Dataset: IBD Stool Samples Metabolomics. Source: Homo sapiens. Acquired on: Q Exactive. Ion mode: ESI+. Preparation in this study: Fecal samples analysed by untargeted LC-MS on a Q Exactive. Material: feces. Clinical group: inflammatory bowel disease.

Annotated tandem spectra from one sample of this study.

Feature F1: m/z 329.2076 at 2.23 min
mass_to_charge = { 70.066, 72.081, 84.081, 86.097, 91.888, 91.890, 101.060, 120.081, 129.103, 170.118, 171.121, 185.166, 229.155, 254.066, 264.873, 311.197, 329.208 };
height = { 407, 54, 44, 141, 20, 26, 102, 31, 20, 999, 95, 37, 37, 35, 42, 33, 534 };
label = ["C4H8N+", "C4H10N+", "C5H10N+", "C5H12N+", "", "", "C5H9O2+", "", "", "C9H16NO2+", "", "", "", "", "", "", "precursor"]
Annotation: Ion C16H29N2O5+, likely [M+H]+ of C16H28N2O5; structure open. Class: Carboxylic acids and derivatives. Estimated probability 0.88.

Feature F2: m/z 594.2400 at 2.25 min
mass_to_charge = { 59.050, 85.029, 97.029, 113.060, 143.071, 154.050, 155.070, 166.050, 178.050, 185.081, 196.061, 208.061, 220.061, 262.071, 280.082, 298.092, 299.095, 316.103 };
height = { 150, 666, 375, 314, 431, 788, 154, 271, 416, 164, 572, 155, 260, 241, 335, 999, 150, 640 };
label = ["C3H7O+", "C4H5O2+", "C5H5O2+", "C6H9O2+", "C7H11O3+", "C7H8NO3+", "C8H11O3+", "C8H8NO3+", "C9H8NO3+", "C9H13O4+", "C9H10NO4+", "C10H10NO4+", "C11H10NO4+", "C13H12NO5+", "C13H14NO6+", "C13H16NO7+", "", "C13H18NO8+"]
Annotation: The ion is C25H40NO15+. Class: Benzene and substituted derivatives. Estimated probability 0.92.

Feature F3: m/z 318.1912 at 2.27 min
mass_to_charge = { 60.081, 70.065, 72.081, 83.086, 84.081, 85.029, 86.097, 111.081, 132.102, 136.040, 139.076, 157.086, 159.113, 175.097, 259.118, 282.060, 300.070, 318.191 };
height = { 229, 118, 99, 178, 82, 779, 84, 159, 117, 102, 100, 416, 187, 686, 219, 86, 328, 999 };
label = ["C3H10N+", "C4H8N+", "C4H10N+", "C6H11+", "C5H10N+", "C4H5O2+", "C5H12N+", "C7H11O+", "C6H14NO2+", "C7H6NO2+", "C8H11O2+", "C8H13O3+", "", "C8H15O4+", "C12H19O6+ (C3H9N lost)", "", "", "precursor"]
Annotation: Lipid: CAR 8:1;O2 (C15H27NO6, [M+H]+).

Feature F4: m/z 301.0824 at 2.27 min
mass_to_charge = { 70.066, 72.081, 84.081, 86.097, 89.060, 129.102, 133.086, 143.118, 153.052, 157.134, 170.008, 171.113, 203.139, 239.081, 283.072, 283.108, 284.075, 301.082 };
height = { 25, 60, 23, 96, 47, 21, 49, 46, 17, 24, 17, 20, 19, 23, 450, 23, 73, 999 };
label = ["", "", "", "", "", "", "", "", "", "", "", "", "", "C14H11N2O2+ (CH2O3 lost)", "C15H11N2O4+ (H2O lost)", "", "", "precursor"]
Annotation: Ion C15H13N2O5+, likely [M+H]+ of C15H12N2O5; structure open. Estimated probability 0.81.
Ranked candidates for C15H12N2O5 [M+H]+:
- CN(C)c1ccc2nc3c(C(=O)O)cc(=O)c(O)c-3oc2c1, p=42%
- 5-[[4-(carboxymethyl)phenyl]diazenyl]-2-hydroxybenzoic acid, O=C(O)Cc1ccc(N=Nc2ccc(O)c(C(=O)O)c2)cc1, p=7%
- other, p=51%

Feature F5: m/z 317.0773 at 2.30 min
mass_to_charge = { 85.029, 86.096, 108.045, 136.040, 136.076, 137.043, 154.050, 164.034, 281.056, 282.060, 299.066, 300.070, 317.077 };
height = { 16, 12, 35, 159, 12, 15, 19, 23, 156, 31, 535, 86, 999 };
label = ["", "", "C6H6NO+", "C7H6NO2+", "", "", "", "C8H6NO3+", "C15H9N2O4+ (2 H2O lost)", "", "C15H11N2O5+ (H2O lost)", "", "precursor"]
Annotation: Ion C15H13N2O6+, likely [M+H]+ of C15H12N2O6; structure open. Class: Benzene and substituted derivatives. Estimated probability 0.98.

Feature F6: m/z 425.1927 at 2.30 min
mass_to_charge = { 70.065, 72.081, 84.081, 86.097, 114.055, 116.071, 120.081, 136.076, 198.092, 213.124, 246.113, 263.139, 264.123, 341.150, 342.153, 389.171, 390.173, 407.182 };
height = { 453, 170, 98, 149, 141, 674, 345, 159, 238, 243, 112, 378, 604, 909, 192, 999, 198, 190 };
label = ["C4H8N+", "C4H10N+", "C5H10N+", "C5H12N+", "C5H8NO2+", "C5H10NO2+", "C8H10N+", "C8H10NO+", "C13H12NO+", "C10H17N2O3+", "C14H16NO3+", "C14H19N2O3+", "C14H18NO4+", "C19H21N2O4+ (CH8O4 lost)", "", "C20H25N2O6+ (2 H2O lost)", "", "C20H27N2O7+ (H2O lost)"]
Annotation: Ion C20H29N2O8+, likely [M+H]+ of C20H28N2O8; structure open. Class: Carboxylic acids and derivatives. Estimated probability 0.93.
Ranked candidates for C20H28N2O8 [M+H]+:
- O=C(CNC(Cc1ccccc1)C(=O)N1CCCC1C(=O)O)C(O)C(O)C(O)CO (in silico), p=13%
- O=C(O)C1CCCN1C(=O)C(Cc1ccccc1)NCC1(O)OC(CO)C(O)C1O (in silico), p=4%
- other, p=83%

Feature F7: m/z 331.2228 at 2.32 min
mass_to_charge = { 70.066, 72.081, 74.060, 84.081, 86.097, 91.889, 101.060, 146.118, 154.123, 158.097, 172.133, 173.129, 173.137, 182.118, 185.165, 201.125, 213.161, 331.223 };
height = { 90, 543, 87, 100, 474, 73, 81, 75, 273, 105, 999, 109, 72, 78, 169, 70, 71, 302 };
label = ["C4H8N+", "C4H10N+", "C3H8NO+", "C5H10N+", "C5H12N+", "", "C5H9O2+", "C7H16NO2+", "C9H16NO+", "C11H12N+", "C9H18NO2+", "C8H17N2O2+", "", "C10H16NO2+", "C10H21N2O+", "C9H17N2O3+", "C11H21N2O2+", "precursor"]
Annotation: Ion C16H31N2O5+, likely [M+H]+ of C16H30N2O5; structure open. Class: Carboxylic acids and derivatives. Estimated probability 0.97.

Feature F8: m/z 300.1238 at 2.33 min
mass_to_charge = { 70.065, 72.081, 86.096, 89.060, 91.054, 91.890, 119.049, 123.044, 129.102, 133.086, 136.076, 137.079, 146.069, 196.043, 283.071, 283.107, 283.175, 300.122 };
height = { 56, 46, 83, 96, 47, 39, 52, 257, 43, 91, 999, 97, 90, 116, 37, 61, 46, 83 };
label = ["C4H8N+", "C4H10N+", "C5H12N+", "", "C7H7+", "", "C8H7O+", "C7H7O2+", "", "", "C8H10NO+", "", "", "", "", "", "", "precursor"]
Annotation: The ion is C17H18NO4+. Estimated probability 0.97.

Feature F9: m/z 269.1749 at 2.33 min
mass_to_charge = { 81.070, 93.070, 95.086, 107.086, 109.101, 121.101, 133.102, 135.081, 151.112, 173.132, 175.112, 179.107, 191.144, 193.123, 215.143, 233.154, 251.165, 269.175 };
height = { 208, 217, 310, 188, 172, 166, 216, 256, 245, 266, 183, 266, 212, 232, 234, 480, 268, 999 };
label = ["C6H9+", "C7H9+", "C7H11+", "C8H11+", "C8H13+", "C9H13+", "C10H13+", "C9H11O+", "C10H15O+", "C13H17+ (C2H8O4 lost)", "", "", "", "C12H17O2+ (C3H8O2 lost)", "C15H19O+ (3 H2O lost)", "C15H21O2+ (2 H2O lost)", "C15H23O3+ (H2O lost)", "precursor"]
Annotation: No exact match. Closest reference: FA 18:2;O3 ([M+H-H2O]+ 311.2217), shifted by -42.0470 (-C3H6). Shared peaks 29, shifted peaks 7. That gives C15H25O4+. Treat the relationship as a lead only.

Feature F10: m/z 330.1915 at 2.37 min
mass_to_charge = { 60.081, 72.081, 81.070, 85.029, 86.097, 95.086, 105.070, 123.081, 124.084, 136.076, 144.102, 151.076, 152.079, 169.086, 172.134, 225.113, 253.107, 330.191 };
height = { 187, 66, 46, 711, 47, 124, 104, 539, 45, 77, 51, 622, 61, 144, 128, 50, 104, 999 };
label = ["C3H10N+", "C4H10N+", "C6H9+", "C4H5O2+", "C5H12N+", "C7H11+", "C8H9+", "C8H11O+", "", "C8H10NO+", "C7H14NO2+", "C9H11O2+", "", "C9H13O3+", "C9H18NO2+", "C12H17O4+", "C13H17O5+ (C3H11NO lost)", "precursor"]
Annotation: Fragments are those of a acylcarnitine. Mass fits CAR 9:2;O2, C16H27NO6, as [M+H]+.

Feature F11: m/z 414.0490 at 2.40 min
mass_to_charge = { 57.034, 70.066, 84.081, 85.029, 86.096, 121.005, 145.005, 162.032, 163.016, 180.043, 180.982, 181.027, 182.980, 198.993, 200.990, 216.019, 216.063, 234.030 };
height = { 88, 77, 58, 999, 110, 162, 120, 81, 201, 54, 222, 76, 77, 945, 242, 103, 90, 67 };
label = ["C3H5O+", "", "", "C4H5O2+", "", "C4H6ClO2+", "C6H6ClO2+", "C6H9ClNO2+", "C6H8ClO3+", "C6H11ClNO3+", "C6H7Cl2O2+", "C6H10ClO4+", "", "C6H9Cl2O3+", "", "C6H12Cl2NO3+", "C6H15ClNO5+", "C6H14Cl2NO4+"]
Annotation: The ion is C12H23Cl3NO8+. Class: Organooxygen compounds. Estimated probability 1.00.

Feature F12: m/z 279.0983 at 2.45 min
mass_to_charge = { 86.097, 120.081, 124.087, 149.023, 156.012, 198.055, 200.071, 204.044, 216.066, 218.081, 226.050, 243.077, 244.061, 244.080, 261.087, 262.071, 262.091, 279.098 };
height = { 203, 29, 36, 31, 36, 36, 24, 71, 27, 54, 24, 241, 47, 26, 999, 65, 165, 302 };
label = ["", "", "", "", "", "", "", "", "", "C12H12NO3+ (CH3NO2 lost)", "", "C13H11N2O3+ (2 H2O lost)", "C13H10NO4+ (H2O + NH3 lost)", "", "C13H13N2O4+ (H2O lost)", "C13H12NO5+ (NH3 lost)", "", "precursor"]
Annotation: The ion is C13H15N2O5+. Estimated probability 0.99.

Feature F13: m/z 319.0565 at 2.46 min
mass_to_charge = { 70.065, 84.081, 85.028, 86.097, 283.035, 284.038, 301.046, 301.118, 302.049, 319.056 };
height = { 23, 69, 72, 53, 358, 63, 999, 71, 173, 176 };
label = ["", "", "C4H5O2+", "", "", "", "C14H9N2O6+ (H2O lost)", "", "", "precursor"]
Annotation: Ion C14H11N2O7+, likely [M+H]+ of C14H10N2O7; structure open. Estimated probability 0.95.
Ranked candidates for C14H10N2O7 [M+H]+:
- O=C(O)c1cc(N=Nc2cc(C(=O)O)c(O)cc2O)ccc1O (in silico), p=6%
- O=C(O)c1cc(N=Nc2ccc(O)c(C(=O)O)c2O)ccc1O (in silico), p=3%
- Nc1c(O)cc(N=C2C(=O)C=CC=C2C(=O)O)c(O)c1C(=O)O, p=3%
- other, p=88%

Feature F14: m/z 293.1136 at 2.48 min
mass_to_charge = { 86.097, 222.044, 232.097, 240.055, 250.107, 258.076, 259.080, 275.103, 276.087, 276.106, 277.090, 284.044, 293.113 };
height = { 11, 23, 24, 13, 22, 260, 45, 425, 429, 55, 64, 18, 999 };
label = ["", "", "C13H14NO3+ (CH3NO2 lost)", "", "C13H16NO4+ (HNCO lost)", "C14H12NO4+ (H2O + NH3 lost)", "", "C14H15N2O4+ (H2O lost)", "C14H14NO5+ (NH3 lost)", "", "", "", "precursor"]
Annotation: The ion is C14H17N2O5+. Estimated probability 0.99.

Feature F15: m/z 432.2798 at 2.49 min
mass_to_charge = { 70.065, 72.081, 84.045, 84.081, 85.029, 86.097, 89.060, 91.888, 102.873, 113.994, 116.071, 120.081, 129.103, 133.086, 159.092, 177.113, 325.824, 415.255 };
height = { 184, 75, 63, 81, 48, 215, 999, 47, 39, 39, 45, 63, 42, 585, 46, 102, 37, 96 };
label = ["", "", "", "", "C4H5O2+", "", "C4H9O2+", "", "", "", "", "", "", "C6H13O3+", "", "C8H17O4+", "", "C18H39O10+ (NH3 lost)"]
Annotation: The ion is C18H42NO10+. Class: Organooxygen compounds. Estimated probability 1.00.

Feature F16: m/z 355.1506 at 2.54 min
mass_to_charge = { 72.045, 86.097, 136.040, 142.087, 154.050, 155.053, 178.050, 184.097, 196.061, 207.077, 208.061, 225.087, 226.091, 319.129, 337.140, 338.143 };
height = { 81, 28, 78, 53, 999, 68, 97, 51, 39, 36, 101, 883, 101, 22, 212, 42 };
label = ["C3H6NO+", "", "C7H6NO2+", "C7H12NO2+", "C7H8NO3+", "", "C9H8NO3+", "C9H14NO3+", "", "", "C10H10NO4+", "C10H13N2O4+", "", "", "C16H21N2O6+ (H2O lost)", ""]
Annotation: Ion C16H23N2O7+, likely [M+H]+ of C16H22N2O7; structure open. Estimated probability 0.98.

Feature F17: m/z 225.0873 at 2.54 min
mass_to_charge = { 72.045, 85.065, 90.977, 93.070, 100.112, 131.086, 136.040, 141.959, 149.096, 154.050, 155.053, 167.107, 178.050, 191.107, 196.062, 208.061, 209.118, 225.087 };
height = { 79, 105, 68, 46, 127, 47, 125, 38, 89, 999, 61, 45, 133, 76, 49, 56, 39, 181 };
label = ["C3H6NO+", "C5H9O+", "", "C7H9+", "", "", "C7H6NO2+ (C3H7NO2 lost)", "", "", "C7H8NO3+ (C3H5NO lost)", "", "", "C9H8NO3+ (CH5NO lost)", "", "C9H10NO4+ (CH3N lost)", "C10H10NO4+ (NH3 lost)", "", "precursor"]
Annotation: Ion C10H13N2O4+, likely [M+H]+ of C10H12N2O4; structure open. Class: Benzene and substituted derivatives. Estimated probability 0.92.
Ranked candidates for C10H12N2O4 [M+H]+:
- 3-(3-aminopropanoylamino)-4-hydroxybenzoic acid, NCCC(=O)Nc1cc(C(=O)O)ccc1O, p=18%
- 5-(3-aminopropanoylamino)-2-hydroxybenzoic acid, NCCC(=O)Nc1ccc(O)c(C(=O)O)c1, p=11%
- NCCC(=O)c1cc(O)c(O)cc1NC=O (in silico), p=3%
- other, p=68%

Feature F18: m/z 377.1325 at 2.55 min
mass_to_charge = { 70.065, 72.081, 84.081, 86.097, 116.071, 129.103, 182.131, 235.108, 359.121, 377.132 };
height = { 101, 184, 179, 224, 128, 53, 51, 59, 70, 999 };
label = ["C4H8N+", "C4H10N+", "C5H10N+", "C5H12N+", "C5H10NO2+", "C6H13N2O+", "", "C12H15N2O3+", "C16H20N2NaO6+ (H2O lost)", "precursor"]
Annotation: Ion C16H22N2NaO7+, likely [M+Na]+ of C16H22N2O7; structure open. This ion alone may not settle the call. Estimated probability 0.91.

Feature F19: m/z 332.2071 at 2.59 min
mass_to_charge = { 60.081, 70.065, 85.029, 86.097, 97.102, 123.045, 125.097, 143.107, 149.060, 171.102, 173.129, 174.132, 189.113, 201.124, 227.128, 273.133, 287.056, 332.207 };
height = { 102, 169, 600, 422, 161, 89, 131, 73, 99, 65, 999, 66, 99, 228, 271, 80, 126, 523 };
label = ["C3H10N+", "C4H8N+", "C4H5O2+", "C5H12N+", "C7H13+", "C7H7O2+", "C8H13O+", "C8H15O2+", "C9H9O2+", "C9H15O3+", "", "", "C9H17O4+", "", "C12H19O4+", "C13H21O6+ (C3H9N lost)", "", "precursor"]
Annotation: [M+H]+ of CAR 9:1;O2, C16H29NO6 (rule-based lipid annotation).

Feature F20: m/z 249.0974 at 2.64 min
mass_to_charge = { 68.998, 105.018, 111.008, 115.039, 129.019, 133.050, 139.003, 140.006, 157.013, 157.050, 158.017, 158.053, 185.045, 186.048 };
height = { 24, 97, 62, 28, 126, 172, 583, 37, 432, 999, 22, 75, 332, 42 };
label = ["", "C3H5O4+", "C5H3O3+", "", "C5H5O4+", "C5H9O4+", "", "", "", "C7H9O4+ (C3H8O3 lost)", "", "", "C8H9O5+ (C2H8O2 lost)", ""]
Annotation: Ion C10H17O7+, likely [M+H]+ of C10H16O7; structure open. Class: Carboxylic acids and derivatives. Estimated probability 1.00.
Ranked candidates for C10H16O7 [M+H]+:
- 5-ethoxy-3-ethoxycarbonyl-3-hydroxy-5-oxopentanoic acid, CCOC(=O)CC(O)(CC(=O)O)C(=O)OCC, p=30%
- CCOC(=O)CC(O)(CC(=O)OCC)C(=O)O, p=29%
- 2-ethoxy-2-(2-ethoxy-2-oxoethyl)butanedioic acid, CCOC(=O)CC(CC(=O)O)(OCC)C(=O)O, p=5%
- other, p=36%

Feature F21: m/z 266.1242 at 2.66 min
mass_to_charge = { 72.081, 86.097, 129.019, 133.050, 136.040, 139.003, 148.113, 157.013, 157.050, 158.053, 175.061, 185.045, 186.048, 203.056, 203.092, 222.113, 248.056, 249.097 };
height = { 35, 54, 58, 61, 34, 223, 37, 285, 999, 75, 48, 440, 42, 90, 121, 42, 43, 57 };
label = ["", "", "C5H5O4+", "C5H9O4+", "", "", "", "", "C7H9O4+", "", "C7H11O5+ (C3H9NO2 lost)", "C8H9O5+ (C2H11NO2 lost)", "", "C8H11O6+ (C2H9NO lost)", "C9H15O5+ (CH5NO2 lost)", "", "", "C10H17O7+ (NH3 lost)"]
Annotation: Ion C10H20NO7+, likely [M+NH4]+ of C10H16O7; structure open. Class: Carboxylic acids and derivatives. Estimated probability 0.99.
Ranked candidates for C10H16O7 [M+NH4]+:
- CCOC(=O)CC(O)(CC(=O)OCC)C(=O)O, p=24%
- 5-ethoxy-3-ethoxycarbonyl-3-hydroxy-5-oxopentanoic acid, CCOC(=O)CC(O)(CC(=O)O)C(=O)OCC, p=18%
- 2-ethoxy-3-(2-ethoxy-2-oxoethyl)butanedioic acid, CCOC(=O)CC(C(=O)O)C(OCC)C(=O)O, p=4%
- 2-ethoxy-2-(2-ethoxy-2-oxoethyl)butanedioic acid, CCOC(=O)CC(CC(=O)O)(OCC)C(=O)O, p=3%
- other, p=51%

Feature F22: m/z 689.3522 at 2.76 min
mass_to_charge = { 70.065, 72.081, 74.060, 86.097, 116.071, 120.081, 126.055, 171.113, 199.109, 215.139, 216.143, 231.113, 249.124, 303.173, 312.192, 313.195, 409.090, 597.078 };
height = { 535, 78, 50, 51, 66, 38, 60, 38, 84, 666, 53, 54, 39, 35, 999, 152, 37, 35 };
label = ["C4H8N+", "C4H10N+", "C3H8NO+", "C5H12N+", "C5H10NO2+", "", "C6H8NO2+", "", "C9H15N2O3+", "C10H19N2O3+", "", "C13H15N2O2+", "", "", "C15H26N3O4+", "", "", ""]
Annotation: Ion C33H49N6O10+, likely [M+H]+ of C33H48N6O10; structure open. Class: Polypeptides. Estimated probability 0.98.
Ranked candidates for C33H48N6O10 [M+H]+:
- CC(C)C(NC(=O)C1CCCN1C(=O)C1CCCN1C(=O)C(NC(=O)C(Cc1ccccc1)NC(=O)C(N)CCC(=O)O)C(C)O)C(=O)O (in silico), p=21%
- other, p=79%

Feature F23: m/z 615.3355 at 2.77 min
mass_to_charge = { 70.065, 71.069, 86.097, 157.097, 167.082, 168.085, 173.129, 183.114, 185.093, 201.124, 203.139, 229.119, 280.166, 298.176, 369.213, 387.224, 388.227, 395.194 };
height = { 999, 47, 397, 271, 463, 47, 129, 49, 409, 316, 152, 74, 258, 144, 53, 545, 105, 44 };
label = ["C4H8N+", "", "C5H12N+", "C7H13N2O2+", "C8H11N2O2+", "", "C8H17N2O2+", "C9H15N2O2+", "C8H13N2O3+", "C9H17N2O3+", "C9H19N2O3+", "C10H17N2O4+", "C14H22N3O3+", "C14H24N3O4+", "", "", "", "C18H27N4O6+"]
Annotation: Ion C27H47N6O10+, likely [M+H]+ of C27H46N6O10; structure open. Class: Polypeptides. Estimated probability 0.99.

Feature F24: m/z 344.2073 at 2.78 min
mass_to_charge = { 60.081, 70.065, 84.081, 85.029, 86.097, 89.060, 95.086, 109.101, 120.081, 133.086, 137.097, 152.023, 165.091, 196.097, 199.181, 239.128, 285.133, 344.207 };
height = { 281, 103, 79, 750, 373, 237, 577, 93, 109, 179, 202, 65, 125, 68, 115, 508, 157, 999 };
label = ["C3H10N+", "C4H8N+", "C5H10N+", "C4H5O2+", "C5H12N+", "C4H9O2+", "C7H11+", "C8H13+", "C8H10N+", "C6H13O3+", "C9H13O+", "", "C10H13O2+", "C10H14NO3+", "", "C13H19O4+", "C14H21O6+ (C3H9N lost)", "precursor"]
Annotation: [M+H]+ of CAR 10:2;O2, C17H29NO6 (rule-based lipid annotation).

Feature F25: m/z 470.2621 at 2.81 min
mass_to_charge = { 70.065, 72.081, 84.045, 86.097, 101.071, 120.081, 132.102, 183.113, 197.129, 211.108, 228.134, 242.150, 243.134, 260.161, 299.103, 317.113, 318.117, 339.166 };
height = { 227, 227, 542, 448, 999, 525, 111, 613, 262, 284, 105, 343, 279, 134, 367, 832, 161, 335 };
label = ["C4H8N+", "C4H10N+", "C4H6NO+", "C5H12N+", "C4H9N2O+", "C8H10N+", "C6H14NO2+", "C9H15N2O2+", "C10H17N2O2+", "C10H15N2O3+", "C10H18N3O3+", "C11H20N3O3+", "C11H19N2O4+", "C11H22N3O4+", "", "", "", "C15H23N4O5+"]
Annotation: Ion C21H36N5O7+, likely [M+H]+ of C21H35N5O7; structure open. Class: Polypeptides. Estimated probability 0.92.

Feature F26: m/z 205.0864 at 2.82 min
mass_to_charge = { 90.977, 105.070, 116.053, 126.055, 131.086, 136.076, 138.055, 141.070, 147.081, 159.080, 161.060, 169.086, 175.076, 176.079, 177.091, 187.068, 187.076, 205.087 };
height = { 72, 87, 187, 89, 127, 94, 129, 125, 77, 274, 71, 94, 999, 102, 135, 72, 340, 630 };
label = ["", "C8H9+", "", "", "C10H11+ (C2H2O3 lost)", "", "", "C11H9+ (CH2O2 + H2O lost)", "C10H11O+ (C2H2O2 lost)", "C11H11O+ (CH2O2 lost)", "C10H9O2+ (C2H4O lost)", "", "C11H11O2+ (CH2O lost)", "", "C11H13O2+ (CO lost)", "", "C12H11O2+ (H2O lost)", "precursor"]
Annotation: The ion is C12H13O3+. Estimated probability 1.00.

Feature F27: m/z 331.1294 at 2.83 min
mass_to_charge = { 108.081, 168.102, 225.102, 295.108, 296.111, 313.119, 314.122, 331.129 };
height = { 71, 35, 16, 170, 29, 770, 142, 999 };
label = ["C7H10N+", "C9H14NO2+", "", "C17H15N2O3+ (2 H2O lost)", "", "C17H17N2O4+ (H2O lost)", "", "precursor"]
Annotation: Ion C17H19N2O5+, likely [M+H]+ of C17H18N2O5; structure open. Estimated probability 0.97.

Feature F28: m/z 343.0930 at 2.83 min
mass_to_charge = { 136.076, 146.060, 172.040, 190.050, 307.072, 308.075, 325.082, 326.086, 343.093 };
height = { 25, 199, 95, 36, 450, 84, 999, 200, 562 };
label = ["", "C9H8NO+", "C10H6NO2+", "", "C17H11N2O4+ (2 H2O lost)", "", "C17H13N2O5+ (H2O lost)", "", "precursor"]
Annotation: Ion C17H15N2O6+, likely [M+H]+ of C17H14N2O6; structure open. Estimated probability 0.71.

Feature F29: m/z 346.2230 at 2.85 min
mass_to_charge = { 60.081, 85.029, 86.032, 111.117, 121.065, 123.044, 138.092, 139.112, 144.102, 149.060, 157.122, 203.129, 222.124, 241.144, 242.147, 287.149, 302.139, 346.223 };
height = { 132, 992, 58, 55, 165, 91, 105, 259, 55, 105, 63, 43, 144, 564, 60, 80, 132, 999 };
label = ["C3H10N+", "C4H5O2+", "", "C8H15+", "C8H9O+", "C7H7O2+", "C8H12NO+", "C9H15O+", "C7H14NO2+", "C9H9O2+", "C9H17O2+", "C10H19O4+", "", "C13H21O4+", "", "C14H23O6+ (C3H9N lost)", "", "precursor"]
Annotation: Lipid: CAR 10:1;O2 (C17H31NO6, [M+H]+).
